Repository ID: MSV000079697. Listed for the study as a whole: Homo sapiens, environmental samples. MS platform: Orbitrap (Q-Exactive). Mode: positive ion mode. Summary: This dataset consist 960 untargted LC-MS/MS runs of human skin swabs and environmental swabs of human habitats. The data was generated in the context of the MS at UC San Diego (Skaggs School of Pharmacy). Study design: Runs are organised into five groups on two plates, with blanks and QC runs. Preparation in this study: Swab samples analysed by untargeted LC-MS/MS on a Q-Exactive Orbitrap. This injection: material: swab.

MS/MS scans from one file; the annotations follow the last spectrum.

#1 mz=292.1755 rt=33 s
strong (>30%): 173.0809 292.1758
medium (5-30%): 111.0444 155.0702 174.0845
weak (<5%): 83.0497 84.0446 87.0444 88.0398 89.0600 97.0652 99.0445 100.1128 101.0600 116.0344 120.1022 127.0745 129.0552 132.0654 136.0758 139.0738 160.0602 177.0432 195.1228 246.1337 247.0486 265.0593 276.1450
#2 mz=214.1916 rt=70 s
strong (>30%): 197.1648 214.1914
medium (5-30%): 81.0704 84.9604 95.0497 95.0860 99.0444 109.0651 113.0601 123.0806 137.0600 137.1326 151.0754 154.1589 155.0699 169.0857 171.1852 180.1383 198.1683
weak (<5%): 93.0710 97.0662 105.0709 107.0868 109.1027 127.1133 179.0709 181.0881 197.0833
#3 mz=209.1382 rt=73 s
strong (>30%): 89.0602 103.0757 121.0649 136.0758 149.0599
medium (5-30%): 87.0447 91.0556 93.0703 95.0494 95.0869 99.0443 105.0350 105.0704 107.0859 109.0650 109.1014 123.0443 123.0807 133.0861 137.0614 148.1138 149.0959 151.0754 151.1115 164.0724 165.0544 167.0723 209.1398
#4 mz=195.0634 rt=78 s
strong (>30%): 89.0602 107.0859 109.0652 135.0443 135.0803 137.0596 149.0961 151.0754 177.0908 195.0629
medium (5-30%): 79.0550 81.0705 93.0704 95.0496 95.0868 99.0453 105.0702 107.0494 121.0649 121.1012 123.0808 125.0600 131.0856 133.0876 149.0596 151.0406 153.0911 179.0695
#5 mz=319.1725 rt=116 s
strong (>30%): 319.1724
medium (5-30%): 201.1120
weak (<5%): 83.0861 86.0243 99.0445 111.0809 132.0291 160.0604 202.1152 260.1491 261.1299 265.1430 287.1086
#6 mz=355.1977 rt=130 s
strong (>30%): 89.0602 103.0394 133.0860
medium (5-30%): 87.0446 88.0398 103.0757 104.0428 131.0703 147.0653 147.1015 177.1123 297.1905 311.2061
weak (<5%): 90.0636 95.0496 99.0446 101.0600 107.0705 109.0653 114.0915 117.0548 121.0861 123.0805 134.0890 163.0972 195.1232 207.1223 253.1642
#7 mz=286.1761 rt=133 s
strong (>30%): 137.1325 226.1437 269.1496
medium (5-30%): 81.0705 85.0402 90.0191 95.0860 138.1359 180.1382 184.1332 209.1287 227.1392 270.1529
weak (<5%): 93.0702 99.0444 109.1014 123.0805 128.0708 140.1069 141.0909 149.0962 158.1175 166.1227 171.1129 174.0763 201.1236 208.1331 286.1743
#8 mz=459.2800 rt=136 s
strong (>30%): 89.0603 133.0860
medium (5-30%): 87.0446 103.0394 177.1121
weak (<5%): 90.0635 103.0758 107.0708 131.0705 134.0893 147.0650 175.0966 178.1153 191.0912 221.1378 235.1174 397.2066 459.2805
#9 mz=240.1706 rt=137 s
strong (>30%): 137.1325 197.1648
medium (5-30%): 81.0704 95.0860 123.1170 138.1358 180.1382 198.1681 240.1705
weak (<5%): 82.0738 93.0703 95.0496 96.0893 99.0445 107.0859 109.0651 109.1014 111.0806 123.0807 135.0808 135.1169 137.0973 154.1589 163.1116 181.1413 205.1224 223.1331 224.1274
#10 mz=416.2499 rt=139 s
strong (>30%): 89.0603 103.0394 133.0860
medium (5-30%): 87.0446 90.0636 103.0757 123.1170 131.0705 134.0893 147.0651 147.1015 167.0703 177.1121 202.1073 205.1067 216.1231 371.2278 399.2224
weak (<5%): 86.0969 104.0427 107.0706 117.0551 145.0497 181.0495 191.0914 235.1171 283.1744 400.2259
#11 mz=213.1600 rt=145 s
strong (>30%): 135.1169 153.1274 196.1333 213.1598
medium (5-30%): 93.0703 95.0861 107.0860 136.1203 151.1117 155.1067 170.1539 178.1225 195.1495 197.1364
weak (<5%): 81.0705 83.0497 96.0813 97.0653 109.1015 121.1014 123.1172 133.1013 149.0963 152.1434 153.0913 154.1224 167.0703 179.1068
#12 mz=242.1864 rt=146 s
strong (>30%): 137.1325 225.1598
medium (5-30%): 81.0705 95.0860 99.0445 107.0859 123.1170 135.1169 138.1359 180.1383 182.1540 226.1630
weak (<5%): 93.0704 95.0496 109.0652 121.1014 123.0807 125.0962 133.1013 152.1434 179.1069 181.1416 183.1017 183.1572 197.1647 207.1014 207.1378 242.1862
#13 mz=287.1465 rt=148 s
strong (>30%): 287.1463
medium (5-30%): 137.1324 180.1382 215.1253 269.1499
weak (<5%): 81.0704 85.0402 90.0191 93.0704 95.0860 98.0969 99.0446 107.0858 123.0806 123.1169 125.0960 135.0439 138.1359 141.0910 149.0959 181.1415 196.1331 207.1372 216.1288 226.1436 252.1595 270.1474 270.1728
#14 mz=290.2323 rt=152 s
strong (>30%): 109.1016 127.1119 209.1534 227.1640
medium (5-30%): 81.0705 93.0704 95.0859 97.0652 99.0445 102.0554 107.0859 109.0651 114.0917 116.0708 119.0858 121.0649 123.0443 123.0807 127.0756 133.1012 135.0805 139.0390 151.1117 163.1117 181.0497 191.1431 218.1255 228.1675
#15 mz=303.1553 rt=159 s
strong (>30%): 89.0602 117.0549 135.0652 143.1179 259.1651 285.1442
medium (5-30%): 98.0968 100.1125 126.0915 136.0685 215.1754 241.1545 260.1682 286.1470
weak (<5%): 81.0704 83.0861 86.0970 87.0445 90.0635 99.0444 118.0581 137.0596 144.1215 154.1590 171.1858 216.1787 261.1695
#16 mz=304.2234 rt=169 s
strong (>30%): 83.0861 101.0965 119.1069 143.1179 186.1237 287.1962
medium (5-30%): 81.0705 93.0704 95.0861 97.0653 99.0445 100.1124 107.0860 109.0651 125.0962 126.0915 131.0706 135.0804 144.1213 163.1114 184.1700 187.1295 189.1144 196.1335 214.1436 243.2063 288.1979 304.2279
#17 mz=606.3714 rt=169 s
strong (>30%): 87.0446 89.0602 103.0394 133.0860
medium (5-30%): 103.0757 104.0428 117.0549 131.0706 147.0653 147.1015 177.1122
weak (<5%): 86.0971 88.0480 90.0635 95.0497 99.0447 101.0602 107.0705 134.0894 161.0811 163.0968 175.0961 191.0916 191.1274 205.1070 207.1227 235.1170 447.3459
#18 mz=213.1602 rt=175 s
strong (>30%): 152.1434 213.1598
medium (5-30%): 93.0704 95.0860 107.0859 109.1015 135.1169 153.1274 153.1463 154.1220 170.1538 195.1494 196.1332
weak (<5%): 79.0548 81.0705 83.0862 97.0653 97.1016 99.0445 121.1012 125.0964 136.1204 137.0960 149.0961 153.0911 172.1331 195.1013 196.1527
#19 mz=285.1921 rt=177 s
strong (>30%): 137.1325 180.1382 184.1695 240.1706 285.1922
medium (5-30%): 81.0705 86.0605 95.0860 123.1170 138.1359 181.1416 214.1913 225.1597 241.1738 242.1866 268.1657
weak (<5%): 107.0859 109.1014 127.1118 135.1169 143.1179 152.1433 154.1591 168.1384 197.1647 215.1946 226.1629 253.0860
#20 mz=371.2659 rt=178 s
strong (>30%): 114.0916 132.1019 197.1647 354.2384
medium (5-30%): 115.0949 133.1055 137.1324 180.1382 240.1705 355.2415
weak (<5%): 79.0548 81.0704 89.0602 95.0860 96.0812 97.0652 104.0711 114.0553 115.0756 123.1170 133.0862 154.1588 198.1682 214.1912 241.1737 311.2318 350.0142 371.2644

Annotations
1 (292.1755): Ion formula C13H26NO6+; adduct and structure open.
Peak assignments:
  101.0600 C5H9O2+
  111.0444 C6H7O2+
  155.0702 C8H11O3+
  160.0602 C6H10NO4+
  173.0809 C8H13O4+
  292.1758 C13H26NO6+ precursor
2 (214.1916): Likely formula C11H23N3O ([M+H]+, ion C11H24N3O+).
Peak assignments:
  81.0704 C6H9+
  93.0710 C7H9+
  95.0497 C6H7O+
  95.0860 C7H11+
  109.0651 C7H9O+
  137.1326 C10H17+ (loss of CH7N3O)
  154.1589 C10H20N+ (loss of CH4N2O)
  171.1852 C10H23N2+ (loss of HNCO)
  197.1648 C11H21N2O+ (loss of NH3)
  214.1914 C11H24N3O+ precursor
Chance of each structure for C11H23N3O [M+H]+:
  0.23 (5-amino-1,3,3-trimethylcyclohexyl)methylurea, CC1(C)CC(N)CC(C)(CNC(N)=O)C1
  0.04 [3-(aminomethyl)-3,5,5-trimethylcyclohexyl]urea, CC1(C)CC(NC(N)=O)CC(C)(CN)C1
  0.73 other
3 (209.1382): Likely formula C9H20O5 ([M+H]+, ion C9H21O5+).
Peak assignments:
  87.0447 C4H7O2+
  89.0602 C4H9O2+
  93.0703 C7H9+
  95.0494 C6H7O+
  99.0443 C5H7O2+
  103.0757 C5H11O2+
  105.0704 C8H9+
  107.0859 C8H11+
  109.0650 C7H9O+
  109.1014 C8H13+
  121.0649 C8H9O+ (loss of CH12O4)
  123.0807 C8H11O+ (loss of CH10O4)
  209.1398 C9H21O5+ precursor
Chance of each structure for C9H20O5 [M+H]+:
  0.42 COCCOCCOCCOCCO
  0.58 other
4 (195.0634): Ion formula C8H12NaO4+; adduct and structure open. This ion alone may not settle the call.
Peak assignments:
  79.0550 C6H7+
  81.0705 C6H9+
  89.0602 C4H9O2+
  93.0704 C7H9+
  95.0496 C6H7O+
  107.0494 C7H7O+ (loss of CH5NaO3)
  109.0652 C7H9O+ (loss of CH3NaO3)
  121.0649 C8H9O+ (loss of H3NaO3)
  125.0600 C7H9O2+ (loss of CH3NaO2)
  135.0443 C8H7O2+ (loss of H5NaO2)
  137.0596 C8H9O2+ (loss of H3NaO2)
  195.0629 C8H12NaO4+ precursor
5 (319.1725): Likely formula C13H28O7 ([M+Na]+, ion C13H28NaO7+). Likely class: Organooxygen compounds. This ion alone may not settle the call.
Peak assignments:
  83.0861 C6H11+
  99.0445 C5H7O2+
  111.0809 C7H11O+
  201.1120 C10H17O4+
  319.1724 C13H28NaO7+ precursor
6 (355.1977): Likely formula C15H30O9 ([M+H]+, ion C15H31O9+).
Peak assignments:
  87.0446 C4H7O2+
  89.0602 C4H9O2+
  95.0496 C6H7O+
  101.0600 C5H9O2+
  103.0394 C4H7O3+
  103.0757 C5H11O2+
  117.0548 C5H9O3+
  131.0703 C6H11O3+
  147.0653 C6H11O4+
  147.1015 C7H15O3+
  297.1905 C13H29O7+ (loss of C2H2O2)
  311.2061 C14H31O7+ (loss of CO2)
7 (286.1761): Best ion formula, uncertain: C13H24N3O4+.
Peak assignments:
  81.0705 C6H9+
  85.0402 C3H5N2O+
  90.0191 C2H4NO3+
  95.0860 C7H11+
  137.1325 C10H17+
  140.1069 C8H14NO+
  180.1382 C11H18NO+
  184.1332 C10H18NO2+
  209.1287 C11H17N2O2+ (loss of C2H7NO2)
  226.1437 C12H20NO3+ (loss of CH4N2O)
  227.1392 C11H19N2O3+ (loss of C2H5NO)
  269.1496 C13H21N2O4+ (loss of NH3)
  286.1743 C13H24N3O4+ precursor
8 (459.2800): Ion formula C20H43O11+; adduct and structure open. Likely class: Organooxygen compounds.
Peak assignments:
  87.0446 C4H7O2+
  89.0603 C4H9O2+
  103.0394 C4H7O3+
  459.2805 C20H43O11+ precursor
9 (240.1706): Likely formula C12H21N3O2 ([M+H]+, ion C12H22N3O2+).
Peak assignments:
  81.0704 C6H9+
  95.0860 C7H11+
  99.0445 C5H7O2+
  123.1170 C9H15+
  137.1325 C10H17+
  180.1382 C11H18NO+ (loss of CH4N2O)
  197.1648 C11H21N2O+ (loss of HNCO)
  240.1705 C12H22N3O2+ precursor
Chance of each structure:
  0.18 (5-isocyanato-1,3,3-trimethylcyclohexyl)methylurea, CC1(C)CC(N=C=O)CC(C)(CNC(N)=O)C1 as [M+H]+
  0.05 [3-(isocyanatomethyl)-3,5,5-trimethylcyclohexyl]urea, CC1(C)CC(NC(N)=O)CC(C)(CN=C=O)C1 as [M+H]+
  0.04 Isophorone diisocyanate, CC1(C)CC(N=C=O)CC(C)(CN=C=O)C1 as [M+NH4]+
  0.73 other
10 (416.2499): Likely formula C17H34O10 ([M+NH4]+, ion C17H38NO10+).
Peak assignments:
  87.0446 C4H7O2+
  89.0603 C4H9O2+
  103.0394 C4H7O3+
  103.0757 C5H11O2+
  117.0551 C5H9O3+
  123.1170 C9H15+
  131.0705 C6H11O3+
  147.0651 C6H11O4+
  147.1015 C7H15O3+
  167.0703 C9H11O3+
  191.0914 C8H15O5+
  202.1073 C9H16NO4+
  205.1067 C9H17O5+
  216.1231 C10H18NO4+
  371.2278 C16H35O9+ (loss of CH3NO)
  399.2224 C17H35O10+ (loss of NH3)
Chance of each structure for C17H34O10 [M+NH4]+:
  0.37 COC(=O)COCCOCCOCCOCCOCCOCCOCCO
  0.07 O=C(O)CCOCCOCCOCCOCCOCCOCCOCCO
  0.56 other
11 (213.1600): Ion formula C11H21N2O2+; adduct and structure open.
Peak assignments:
  81.0705 C6H9+
  93.0703 C7H9+
  95.0861 C7H11+
  107.0860 C8H11+
  109.1015 C8H13+
  135.1169 C10H15+ (loss of CH6N2O2)
  151.1117 C10H15O+ (loss of CH6N2O)
  152.1434 C10H18N+ (loss of CH3NO2)
  153.1274 C10H17O+ (loss of CH4N2O)
  155.1067 C9H15O2+ (loss of C2H6N2)
  170.1539 C10H20NO+ (loss of HNCO)
  178.1225 C11H16NO+ (loss of H2O + NH3)
  195.1495 C11H19N2O+ (loss of H2O)
  196.1333 C11H18NO2+ (loss of NH3)
  213.1598 C11H21N2O2+ precursor
12 (242.1864): Likely formula C12H20N2O2 ([M+NH4]+, ion C12H24N3O2+).
Peak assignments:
  81.0705 C6H9+
  95.0860 C7H11+
  99.0445 C5H7O2+
  107.0859 C8H11+
  123.1170 C9H15+
  135.1169 C10H15+
  137.1325 C10H17+
  180.1383 C11H18NO+ (loss of CH6N2O)
  182.1540 C11H20NO+ (loss of CH4N2O)
  225.1598 C12H21N2O2+ (loss of NH3)
  242.1862 C12H24N3O2+ precursor
Chance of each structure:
  0.46 N-[(5-isocyanato-1,3,3-trimethylcyclohexyl)methyl]formamide, CC1(C)CC(N=C=O)CC(C)(CNC=O)C1 as [M+NH4]+
  0.05 CC1(C)CC(NC=O)CC(C)(CNC(N)=O)C1 as [M+H]+
  0.49 other
13 (287.1465): Likely formula C12H24O6 ([M+Na]+, ion C12H24NaO6+).
Peak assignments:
  81.0704 C6H9+
  93.0704 C7H9+
  95.0860 C7H11+
  99.0446 C5H7O2+
  107.0858 C8H11+
  123.0806 C8H11O+
  123.1169 C9H15+
  125.0960 C8H13O+
  135.0439 C8H7O2+
  137.1324 C10H17+
  141.0910 C8H13O2+
  149.0959 C10H13O+
  215.1253 C9H20NaO4+ (loss of C3H4O2)
  287.1463 C12H24NaO6+ precursor
14 (290.2323): Ion formula C15H32NO4+; adduct and structure open.
Peak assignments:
  81.0705 C6H9+
  93.0704 C7H9+
  95.0859 C7H11+
  97.0652 C6H9O+
  99.0445 C5H7O2+
  107.0859 C8H11+
  109.0651 C7H9O+
  109.1016 C8H13+
  119.0858 C9H11+
  121.0649 C8H9O+
  123.0443 C7H7O2+
  123.0807 C8H11O+
  127.0756 C7H11O2+
  127.1119 C8H15O+
  135.0805 C9H11O+
  151.1117 C10H15O+
  191.1431 C13H19O+ (loss of C2H13NO3)
  209.1534 C13H21O2+ (loss of C2H11NO2)
  227.1640 C13H23O3+ (loss of C2H9NO)
15 (303.1553): Ion formula C13H23N2O6+; adduct and structure open.
Peak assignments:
  89.0602 C4H9O2+
  98.0968 C6H12N+
  100.1125 C6H14N+
  117.0549 C5H9O3+
  126.0915 C7H12NO+
  135.0652 C5H11O4+
  143.1179 C7H15N2O+
  215.1754 C11H23N2O2+ (loss of C2O4)
  241.1545 C12H21N2O3+ (loss of CH2O3)
  259.1651 C12H23N2O4+ (loss of CO2)
  285.1442 C13H21N2O5+ (loss of H2O)
16 (304.2234): Likely formula C14H29N3O4 ([M+H]+, ion C14H30N3O4+).
Peak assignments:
  81.0705 C6H9+
  83.0861 C6H11+
  93.0704 C7H9+
  95.0861 C7H11+
  97.0653 C6H9O+
  99.0445 C5H7O2+
  100.1124 C6H14N+
  101.0965 C6H13O+
  107.0860 C8H11+
  109.0651 C7H9O+
  119.1069 C6H15O2+
  125.0962 C8H13O+
  126.0915 C7H12NO+
  131.0706 C6H11O3+
  135.0804 C9H11O+
  143.1179 C7H15N2O+
  163.1114 C11H15O+
  184.1700 C11H22NO+
  186.1237 C8H16N3O2+
  189.1144 C12H15NO+•
  196.1335 C11H18NO2+
  214.1436 C11H20NO3+ (loss of C3H10N2O)
  243.2063 C13H27N2O2+ (loss of CH3NO2)
  287.1962 C14H27N2O4+ (loss of NH3)
17 (606.3714): Likely formula C26H52O14 ([M+NH4]+, ion C26H56NO14+).
Peak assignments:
  87.0446 C4H7O2+
  89.0602 C4H9O2+
  103.0394 C4H7O3+
  103.0757 C5H11O2+
  117.0549 C5H9O3+
  131.0706 C6H11O3+
  147.0653 C6H11O4+
  147.1015 C7H15O3+
  175.0961 C8H15O4+
  191.0916 C8H15O5+
Chance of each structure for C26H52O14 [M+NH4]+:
  0.11 CCOC(=O)COCCOCCOCCOCCOCCOCCOCCOCCOCCOCCOCCO (in silico)
  0.06 COC(=O)CCOCCOCCOCCOCCOCCOCCOCCOCCOCCOCCOCCO
  0.83 other
18 (213.1602): Likely formula C11H20N2O2 ([M+H]+, ion C11H21N2O2+).
Peak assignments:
  79.0548 C6H7+
  81.0705 C6H9+
  83.0862 C6H11+
  93.0704 C7H9+
  95.0860 C7H11+
  97.0653 C6H9O+
  97.1016 C7H13+
  99.0445 C5H7O2+
  107.0859 C8H11+
  109.1015 C8H13+
  121.1012 C9H13+ (loss of C2H8N2O2)
  125.0964 C8H13O+ (loss of C3H8N2O)
  135.1169 C10H15+ (loss of CH6N2O2)
  137.0960 C9H13O+ (loss of C2H8N2O)
  149.0961 C10H13O+ (loss of CH8N2O)
  152.1434 C10H18N+ (loss of CH3NO2)
  153.0911 C9H13O2+ (loss of C2H8N2)
  153.1274 C10H17O+ (loss of CH4N2O)
  154.1220 C9H16NO+ (loss of C2H5NO)
  170.1538 C10H20NO+ (loss of HNCO)
  172.1331 C9H18NO2+ (loss of C2H3N)
  195.1494 C11H19N2O+ (loss of H2O)
  196.1332 C11H18NO2+ (loss of NH3)
  213.1598 C11H21N2O2+ precursor
Chance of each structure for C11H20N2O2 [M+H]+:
  0.26 4-methyl-5-(6-oxoheptyl)imidazolidin-2-one, CC(=O)CCCCCC1NC(=O)NC1C
  0.74 other
19 (285.1921): Ion C13H25N4O3+; neutral C13H24N4O3, RDBE 4; structure open.
Peak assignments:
  81.0705 C6H9+
  86.0605 C4H8NO+
  95.0860 C7H11+
  123.1170 C9H15+
  137.1325 C10H17+
  180.1382 C11H18NO+
  184.1695 C11H22NO+
  214.1913 C11H24N3O+ (loss of C2HNO2)
  225.1597 C12H21N2O2+ (loss of CH4N2O)
  240.1706 C12H22N3O2+ (loss of CH3NO)
  242.1866 C12H24N3O2+ (loss of HNCO)
  268.1657 C13H22N3O3+ (loss of NH3)
  285.1922 C13H25N4O3+ precursor
20 (371.2659): Likely formula C18H34N4O4 ([M+H]+, ion C18H35N4O4+).
Peak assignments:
  114.0916 C6H12NO+
  115.0756 C6H11O2+
  132.1019 C6H14NO2+
  137.1324 C10H17+
  180.1382 C11H18NO+
  197.1647 C11H21N2O+
  240.1705 C12H22N3O2+
  354.2384 C18H32N3O4+ (loss of NH3)
  371.2644 C18H35N4O4+ precursor
